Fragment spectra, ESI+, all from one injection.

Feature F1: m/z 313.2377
dominant: m/z 71.086 [C5H11+],81.070 [C6H9+],95.086 [C7H11+],99.080 [C6H11O+],109.101 [C8H13+],141.127,169.122,277.216 [C18H29O2+ (loss of 2 H2O)],295.227 [C18H31O3+ (loss of H2O)]
intermediate: m/z 67.054 [C5H7+],83.086 [C6H11+],93.070 [C7H9+],97.101 [C7H13+],107.086 [C8H11+],121.101,125.096 [C8H13O+],135.117 [C10H15+],189.112
Result: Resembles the [M+H-H2O]+ spectrum of FA 18:2;O3 (m/z 311.2217); the precursor differs by +H2. That gives C18H33O4+. Treat the relationship as a lead only. tR 300 s.

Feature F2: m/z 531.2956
dominant: m/z 67.054 [C5H7+],85.065 [C5H9O+],95.049 [C6H7O+],109.065 [C7H9O+],113.060 [C6H9O2+],121.065 [C8H9O+],123.080 [C8H11O+],267.174 [C19H23O+],297.221 [C21H29O+],351.232 [C24H31O2+],391.263 [C27H35O2+],409.273 [C27H37O3+],455.243 [C27H35O6+ (loss of C3H8O2)],513.284 [C30H41O7+ (loss of H2O)],531.295 [precursor]
intermediate: m/z 97.065 [C6H9O+],105.070 [C8H9+],295.205 [C21H27O+]
Result: Ion formula C30H43O8+; adduct and structure open. tR 302 s.

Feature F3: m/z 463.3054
dominant: m/z 85.065 [C5H9O+],113.060 [C6H9O2+],161.096 [C11H13O+],173.096 [C12H13O+],191.107 [C12H15O2+],225.164 [C17H21+],249.164 [C19H21+],267.174,285.185 [C19H25O2+],303.195 [C19H27O3+],387.252 [C24H35O4+ (loss of C3H8O2)],444.282,445.294 [C27H41O5+ (loss of H2O)],463.305 [precursor]
intermediate: m/z 203.107 [C13H15O2+],409.273 [C27H37O3+ (loss of 3 H2O)],427.283,446.298
Result: Ion formula C27H43O6+; adduct and structure open. Class: Steroids and steroid derivatives. tR 302 s.

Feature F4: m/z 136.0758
dominant: m/z 91.054 [C7H7+ (loss of CH3NO)],136.076 [precursor]
intermediate: m/z 79.054 [C6H7+ (loss of C2H3NO)],92.058,109.028,127.039
minor: m/z 81.070,93.070,107.049,108.045
Result: Ion formula C8H10NO+; adduct and structure open. tR 302 s.

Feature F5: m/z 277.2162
dominant: m/z 81.070 [C6H9+],93.070 [C7H9+],95.086 [C7H11+],107.086 [C8H11+],121.101,135.117 [C10H15+],149.133 [C11H17+],235.988,277.216 [precursor]
intermediate: m/z 67.054 [C5H7+],69.070 [C5H9+],79.054 [C6H7+],109.101 [C8H13+],147.117 [C11H15+],161.132 [C12H17+],163.148 [C12H19+],171.138 [C10H19O2+],226.951
Result: Ion formula C18H29O2+; adduct and structure open. tR 307 s.

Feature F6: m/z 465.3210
dominant: m/z 269.190,287.201 [C19H27O2+],305.211 [C19H29O3+],447.310 [C27H43O5+ (loss of H2O)]
intermediate: m/z 85.065 [C5H9O+],113.060 [C6H9O2+],121.101,145.101 [C11H13+],147.117 [C11H15+],161.133 [C12H17+],173.133 [C13H17+],251.180 [C19H23+],275.201 [C18H27O2+],288.204,306.214,389.268 [C24H37O4+ (loss of C3H8O2)],446.298,465.320 [precursor]
Result: Ion formula C27H45O6+; adduct and structure open. Class: Steroids and steroid derivatives. tR 308 s.

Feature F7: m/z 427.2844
dominant: m/z 85.065 [C5H9O+],113.060 [C6H9O2+],267.174 [C19H23O+],285.185 [C19H25O2+],409.272,427.282 [precursor]
intermediate: m/z 67.054 [C5H7+],69.070 [C5H9+],81.070 [C6H9+],95.086 [C7H11+],173.096 [C12H13O+],249.164 [C19H21+],268.178,283.170,284.173,351.232 [C24H31O2+ (loss of C3H8O2)],391.263 [C27H35O2+ (loss of 2 H2O)],410.277
Result: Ion formula C27H39O4+; adduct and structure open. tR 309 s.

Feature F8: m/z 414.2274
dominant: m/z 105.070 [C8H9+],157.101 [C12H13+],161.132 [C12H17+],162.055 [C9H8NO2+],164.071 [C9H10NO2+],190.086 [C11H12NO2+],208.097 [C11H14NO3+],253.195 [C19H25+],254.199,271.206 [C19H27O+],272.209,282.185 [C19H24NO+],324.196 [C21H26NO2+ (loss of C3H6O3)]
intermediate: m/z 121.065 [C8H9O+],121.101,159.117 [C12H15+],296.201 [C20H26NO+],352.191 [C22H26NO3+ (loss of C2H6O2)]
Result: Ion formula C24H32NO5+; adduct and structure open. tR 311 s.

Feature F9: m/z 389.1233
dominant: m/z 211.060 [C10H11O5+],357.097 [C19H17O7+ (loss of CH4O)]
intermediate: m/z 69.034 [C4H5O+],95.086,137.060 [C8H9O2+],165.055 [C9H9O3+],212.064,329.102 [C18H17O6+ (loss of C2H4O2)]
minor: m/z 81.070,109.065 [C7H9O+],131.086,133.028 [C8H5O2+],163.073,177.089,279.232,299.054 [C16H11O6+ (loss of C4H10O2)],358.101,389.124 [precursor]
Result: Tentative: 3-O-methylfunicone (C20H20O8, [M+H]+), CC=Cc1occ(C(=O)c2c(OC)cc(OC)cc2C(=O)OC)c(=O)c1OC, or a close isomer. Class: Organic oxygen compounds > Organooxygen compounds. tR 312 s.

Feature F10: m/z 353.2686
dominant: m/z 67.054 [C5H7+],79.054 [C6H7+],81.070 [C6H9+],93.070 [C7H9+],95.086 [C7H11+],107.086 [C8H11+],109.101 [C8H13+],121.101,123.117 [C9H15+],135.117 [C10H15+],149.133 [C11H17+],173.133 [C13H17+],243.211 [C18H27+],261.221 [C18H29O+ (loss of C3H8O3)],353.269 [precursor]
intermediate: m/z 131.086 [C10H11+],165.055 [C9H9O3+],335.259 [C21H35O3+ (loss of H2O)]
Result: [M+H]+ of MG 18:3, C21H36O4. tR 312 s.

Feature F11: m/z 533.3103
dominant: m/z 67.054 [C5H7+],85.065 [C5H9O+],95.049 [C6H7O+],113.060 [C6H9O2+],145.101 [C11H13+],159.117 [C12H15+],251.179 [C19H23+],269.190 [C19H25O+],281.226 [C21H29+],299.237 [C21H31O+],411.289 [C27H39O3+],457.258 [C27H37O6+ (loss of C3H8O2)],515.300 [C30H43O7+ (loss of H2O)],533.311 [precursor]
intermediate: m/z 157.101 [C12H13+],171.117 [C13H15+],287.200 [C19H27O2+],393.279 [C27H37O2+]
Result: Ion formula C30H45O8+; adduct and structure open. tR 314 s.

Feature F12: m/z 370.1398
dominant: m/z 324.134 [C18H18N3O3+ (loss of CH2O2)],352.129 [C19H18N3O4+ (loss of H2O)]
intermediate: m/z 185.071 [C11H9N2O+],213.066 [C12H9N2O2+],229.156,236.082 [C14H10N3O+],278.129 [C17H16N3O+ (loss of C2H4O4)],306.123 [C18H16N3O2+ (loss of CH2O2 + H2O)],325.137,353.132,370.139 [precursor]
minor: m/z 129.055,147.065 [C6H11O4+],229.061
Result: Likely formula C19H19N3O5 ([M+H]+, ion C19H20N3O5+). tR 314 s.

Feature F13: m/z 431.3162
dominant: m/z 253.195 [C19H25+],271.206 [C19H27O+],413.305 [C27H41O3+ (loss of H2O)]
intermediate: m/z 85.065 [C5H9O+],109.101 [C8H13+],113.060 [C6H9O2+],121.101,147.117 [C11H15+],157.101 [C12H13+],159.117 [C12H15+],214.107,254.199,270.193,272.209,355.263 [C24H35O2+ (loss of C3H8O2)],412.287,414.309,431.315 [precursor]
Result: Likely formula C27H42O4 ([M+H]+, ion C27H43O4+). Class: Steroids and steroid derivatives. tR 314 s.

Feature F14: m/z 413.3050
dominant: m/z 253.195 [C19H25+],395.294 [C27H39O2+ (loss of H2O)],413.305 [precursor]
intermediate: m/z 85.065,105.070 [C8H9+],113.060,145.101 [C11H13+],147.117 [C11H15+],157.101 [C12H13+],159.117 [C12H15+],161.132 [C12H17+],171.117 [C13H15+],215.179 [C16H23+],254.198,271.206 [C19H27O+],282.185,324.196,337.252
Result: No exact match. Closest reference: diosgenin, CC1CCC2(OC1)OC1CC3C4CC=C5CC(O)CCC5(C)C4CCC3(C)C1C2C ([M+H-H2O]+ 397.3101), shifted by +15.9949 (+O). That gives C27H41O3+. The scaffold is a hypothesis. May be an in-source fragment of F13. tR 315 s.

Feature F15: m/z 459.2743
dominant: m/z 67.054 [C5H7+],85.065 [C5H9O+],95.049 [C6H7O+],113.060 [C6H9O2+],281.154 [C19H21O2+],311.200 [C21H27O2+],383.221 [C24H31O4+ (loss of C3H8O2)],405.242 [C27H33O3+ (loss of 3 H2O)],423.252 [C27H35O4+ (loss of 2 H2O)],441.263 [C27H37O5+ (loss of H2O)],459.272 [precursor]
intermediate: m/z 55.018 [C3H3O+],123.080 [C8H11O+],189.091 [C12H13O2+],282.158,285.185 [C19H25O2+],365.211 [C24H29O3+ (loss of C3H10O3)],442.266
Result: Ion formula C27H39O6+; adduct and structure open. tR 316 s.

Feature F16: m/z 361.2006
dominant: m/z 95.049 [C6H7O+],123.044 [C7H7O2+],203.143 [C14H19O+],297.185 [C20H25O2+ (loss of CH2O2 + H2O)],325.180 [C21H25O3+ (loss of 2 H2O)],343.190 [C21H27O4+ (loss of H2O)],361.200 [precursor]
intermediate: m/z 95.086 [C7H11+],141.055 [C7H9O3+],145.101 [C11H13+],147.117 [C11H15+],175.148 [C13H19+],201.091 [C13H13O2+],221.153 [C14H21O2+],279.174 [C20H23O+ (loss of CH6O4)],307.169 [C21H23O2+ (loss of 3 H2O)],315.195 [C20H27O3+ (loss of CH2O2)],344.193
Result: Ion formula C21H29O5+; adduct and structure open. Class: Prenol lipids. tR 318 s.

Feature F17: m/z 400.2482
dominant: m/z 105.070 [C8H9+],107.086 [C8H11+],145.101 [C11H13+],196.097 [C10H14NO3+],201.164 [C15H21+],382.237 [C24H32NO3+ (loss of H2O)],400.246 [precursor]
intermediate: m/z 79.054 [C6H7+],81.070 [C6H9+],84.044 [C4H6NO+],93.070 [C7H9+],95.085 [C7H11+],109.101 [C8H13+],119.086 [C9H11+],159.117 [C12H15+],178.086 [C10H12NO2+],188.055,202.167
Result: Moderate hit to Altersetin, CC=CC=CC1C=CC2CC(C)CCC2C1(C)C(O)=C1C(=O)C(C(C)O)N=C1O; C24H33NO4 as [M+H]+. The formula is firmer than the structure. Could also be CC=CC=CC1C=CC2CC(C)CCC2C1(C)C(=O)c1c(O)[nH]c(C(C)O)c1O. Belongs to Organoheterocyclic compounds > Pyrrolines. tR 319 s.

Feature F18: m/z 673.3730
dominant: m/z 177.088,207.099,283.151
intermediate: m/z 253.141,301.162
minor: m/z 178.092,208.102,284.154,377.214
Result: No annotation. tR 319 s.

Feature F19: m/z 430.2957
dominant: m/z 170.118 [C9H16NO2+],182.118 [C10H16NO2+],214.107 [C10H16NO4+],251.180 [C19H23+],253.195 [C19H25+],269.190 [C19H25O+],270.194,271.206 [C19H27O+],411.289,412.286 [C26H38NO3+ (loss of H2O)],413.300,430.299 [precursor]
intermediate: m/z 85.065 [C5H9O+],95.085 [C7H11+],157.101 [C12H13+],161.133 [C12H17+],213.164 [C16H21+],394.275 [C26H36NO2+ (loss of 2 H2O)]
Result: Ion formula C26H40NO4+; adduct and structure open. tR 320 s.

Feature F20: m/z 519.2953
dominant: m/z 133.101 [C10H13+],209.132 [C16H17+],281.154 [C19H21O2+],317.174 [C19H25O4+],441.263 [C27H37O5+ (loss of C2H6O3)]
intermediate: m/z 95.049 [C6H7O+],111.080 [C7H11O+],221.133 [C17H17+],251.143 [C18H19O+],257.153 [C17H21O2+],269.154 [C18H21O2+],271.169 [C18H23O2+],299.164 [C19H23O3+],318.178,359.185 [C21H27O5+],501.284 [C29H41O7+ (loss of H2O)]
minor: m/z 113.060 [C6H9O2+],519.293 [precursor]
Result: Ion formula C29H43O8+; adduct and structure open. Class: Steroids and steroid derivatives. tR 321 s.

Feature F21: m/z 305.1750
dominant: m/z 113.060 [C6H9O2+],165.055 [C9H9O3+],287.164 [C18H23O3+ (loss of H2O)]
intermediate: m/z 114.063,288.168
minor: m/z 69.034,133.101,139.039,231.101 [C14H15O3+ (loss of C4H10O)],232.109
Result: Ion formula C18H25O4+; adduct and structure open. tR 321 s.

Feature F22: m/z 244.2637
dominant: m/z 62.060 [C2H8NO+],244.263 [precursor]
intermediate: m/z 57.070 [C4H9+],71.086 [C5H11+],85.101 [C6H13+]
minor: m/z 70.065 [C4H8N+],95.086,114.055,120.081,132.066,226.180
Result: Likely formula C15H33NO ([M+H]+, ion C15H34NO+). tR 321 s.
Ranked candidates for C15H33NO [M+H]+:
  2-(tridecan-2-ylamino)ethanol, CCCCCCCCCCCC(C)NCCO: 0.16
  something else: 0.84

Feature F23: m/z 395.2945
dominant: m/z 69.070 [C5H9+],81.070 [C6H9+],95.086 [C7H11+],109.101 [C8H13+],179.085 [C14H11+],193.101 [C15H13+],205.101 [C16H13+],251.179 [C19H23+],253.195 [C19H25+],377.284 [C27H37O+ (loss of H2O)],395.294 [precursor]
intermediate: m/z 83.085 [C6H11+],97.101 [C7H13+],141.070 [C11H9+],167.085 [C13H11+],169.101 [C13H13+],195.117 [C15H15+],233.133
Result: Ion formula probably C27H39O2+. tR 321 s.

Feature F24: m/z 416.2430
dominant: m/z 74.060 [C3H8NO+],102.055 [C4H8NO2+],119.086 [C9H11+],120.065 [C4H10NO3+],135.044 [C8H7O2+],152.034 [C7H6NO3+],164.107 [C10H14NO+],173.132 [C13H17+],188.055 [C7H10NO5+],213.164 [C16H21+],229.195 [C17H25+],251.179 [C19H23+],260.201 [C17H26NO+],269.190 [C19H25O+],271.206 [C19H27O+],398.229,398.268,416.238
Result: Likely formula C24H33NO5 ([M+H]+, ion C24H34NO5+). tR 322 s.

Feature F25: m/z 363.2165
dominant: m/z 81.070 [C6H9+],95.049 [C6H7O+],95.086 [C7H11+],107.085 [C8H11+],123.044 [C7H7O2+],141.055 [C7H9O3+],201.091 [C13H13O2+],205.159 [C14H21O+],223.169 [C14H23O2+],309.185 [C21H25O2+ (loss of 3 H2O)],327.195 [C21H27O3+ (loss of 2 H2O)],345.206 [C21H29O4+ (loss of H2O)],363.216 [precursor]
intermediate: m/z 211.112,219.102 [C13H15O3+],221.117 [C13H17O3+],281.190 [C20H25O+ (loss of CH6O4)],299.200 [C20H27O2+ (loss of CH2O2 + H2O)]
Result: Likely formula C21H30O5 ([M+H]+, ion C21H31O5+). Class: Prenol lipids. tR 322 s.
Ranked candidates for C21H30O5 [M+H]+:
  Tricycloalternarene K, CC(CCCC(C)C1=CCC2(C)OC3=C(CC12)C(=O)CCC3O)C(=O)O: 0.08
  CC(CCCC(C)C1=CCC2(C)OC3=C(CC12)C(=O)C(O)CC3)C(=O)O: 0.04
  CC(C=O)=CCCC(C)C1=CCC(C)(O)C1CC1=C(O)CCC(O)C1=O: 0.03
  something else: 0.85

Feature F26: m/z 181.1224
dominant: m/z 81.070 [C6H9+],93.070 [C7H9+ (loss of C4H8O2)],121.101,135.117 [C10H15+ (loss of CH2O2)],145.101 [C11H13+ (loss of 2 H2O)],163.112 [C11H15O+ (loss of H2O)]
intermediate: m/z 67.054 [C5H7+],79.054 [C6H7+],107.086 [C8H11+ (loss of C3H6O2)],119.086 [C9H11+ (loss of C2H6O2)],121.065 [C8H9O+ (loss of C3H8O)],122.104,163.075,181.122 [precursor]
minor: m/z 95.085,120.044,135.081 [C9H11O+ (loss of C2H6O)],139.075
Result: Likely formula C11H16O2 ([M+H]+, ion C11H17O2+). tR 323 s.

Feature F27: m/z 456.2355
dominant: m/z 456.236 [precursor]
intermediate: m/z 142.048 [C4H9NNaO3+],311.198 [C19H28NaO2+],438.225 [C24H33NNaO5+ (loss of H2O)]
minor: m/z 81.070 [C6H9+],95.086 [C7H11+],107.086 [C8H11+],109.101 [C8H13+],111.081 [C7H11O+],113.096 [C7H13O+],210.037 [C7H9NNaO5+],337.177 [C20H26NaO3+],355.187 [C20H28NaO4+],394.237,412.209 [C22H31NNaO5+ (loss of C2H4O)],414.225 [C22H33NNaO5+ (loss of C2H2O)],420.215,439.230
Result: Likely formula C24H35NO6 ([M+Na]+, ion C24H35NNaO6+). tR 324 s.

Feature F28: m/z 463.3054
dominant: m/z 161.096 [C11H13O+],173.096 [C12H13O+],191.107 [C12H15O2+],225.164 [C17H21+],249.164 [C19H21+],267.174,285.185 [C19H25O2+],303.195 [C19H27O3+],445.295 [C27H41O5+ (loss of H2O)],463.306 [precursor]
intermediate: m/z 85.065 [C5H9O+],107.086 [C8H11+],113.060 [C6H9O2+],143.086 [C11H11+],171.117 [C13H15+],203.107 [C13H15O2+],286.189,387.253 [C24H35O4+ (loss of C3H8O2)]
Result: Ion formula C27H43O6+; adduct and structure open. Class: Steroids and steroid derivatives. tR 324 s.

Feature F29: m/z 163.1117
dominant: m/z 79.054 [C6H7+ (loss of C5H8O)],81.070 [C6H9+ (loss of C5H6O)],93.070 [C7H9+ (loss of C4H6O)],107.086 [C8H11+ (loss of C3H4O)],121.101,135.117 [C10H15+ (loss of CO)],145.101 [C11H13+ (loss of H2O)],163.112 [precursor]
intermediate: m/z 67.054 [C5H7+ (loss of C6H8O)],91.054 [C7H7+ (loss of C4H8O)],95.085 [C7H11+ (loss of C4H4O)],105.034 [C7H5O+ (loss of C4H10)],105.070 [C8H9+ (loss of C3H6O)],117.070 [C9H9+ (loss of C2H6O)],119.086 [C9H11+ (loss of C2H4O)],123.055,139.982,140.030
Result: Ion formula C11H15O+; adduct and structure open. tR 324 s.

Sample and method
Organism: Alternaria
Mass spectrometer: Q Exactive
Run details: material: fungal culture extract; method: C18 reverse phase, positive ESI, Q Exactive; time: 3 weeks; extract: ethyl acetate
Data set: Chemical and Genetic Fungal Diversity
